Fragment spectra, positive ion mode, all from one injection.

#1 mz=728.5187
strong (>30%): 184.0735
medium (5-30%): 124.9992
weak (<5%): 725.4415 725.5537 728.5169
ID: Ion C40H75NO8P+, likely [M+H]+ of C40H74NO8P; structure open. Class: Glycerophospholipids. (p = 0.90). Eluted at 654 s.
Assigned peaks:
  124.9992 C2H6O4P+
  184.0735 C5H15NO4P+
  728.5169 precursor

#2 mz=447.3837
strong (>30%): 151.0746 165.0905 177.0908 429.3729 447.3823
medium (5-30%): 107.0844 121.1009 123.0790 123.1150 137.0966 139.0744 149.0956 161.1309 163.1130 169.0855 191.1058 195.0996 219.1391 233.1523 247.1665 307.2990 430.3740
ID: Ion formula C29H51O3+; adduct and structure open. Class: Prenol lipids. (p = 0.99). Eluted at 658 s.
Assigned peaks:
  107.0844 C8H11+
  121.1009 C9H13+
  137.0966 C9H13O+
  139.0744 C8H11O2+
  149.0956 C10H13O+
  151.0746 C9H11O2+
  165.0905 C10H13O2+
  169.0855 C9H13O3+
  177.0908 C11H13O2+
  191.1058 C12H15O2+
  233.1523 C15H21O2+
  307.2990 C21H39O+
  429.3729 C29H49O2+ (H2O lost)
  447.3823 precursor

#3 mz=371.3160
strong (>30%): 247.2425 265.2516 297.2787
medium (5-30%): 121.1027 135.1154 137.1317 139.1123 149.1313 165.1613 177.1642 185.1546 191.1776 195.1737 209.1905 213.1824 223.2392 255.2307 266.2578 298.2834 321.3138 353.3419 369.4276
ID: Ion C22H43O4+, likely [M+H]+ of C22H42O4; structure open. Class: Fatty Acyls. (p = 0.96). Eluted at 672 s.
Chance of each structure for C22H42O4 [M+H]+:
  methyl 12-propanoyloxyoctadecanoate, CCCCCCC(CCCCCCCCCCC(=O)OC)OC(=O)CC: 0.10
  CCCCCCCCCC(CCCCCCCC(=O)OC)OC(=O)CC (in silico): 0.05
  CCCCCCCCC(CCCCCCCCC(=O)OC)OC(=O)CC (in silico): 0.04
  other: 0.81
Assigned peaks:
  137.1317 C10H17+
  139.1123 C9H15O+
  149.1313 C11H17+
  177.1642 C13H21+
  195.1737 C13H23O+
  209.1905 C14H25O+
  255.2307 C16H31O2+
  265.2516 C18H33O+
  297.2787 C19H37O2+ (C3H6O2 lost)

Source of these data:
Organism: Homo sapiens
Instrument: maXis
Study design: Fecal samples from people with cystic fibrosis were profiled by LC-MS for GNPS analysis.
Sample metadata: clinical group: cystic fibrosis; material: feces
Project: CF Fecal study
Repository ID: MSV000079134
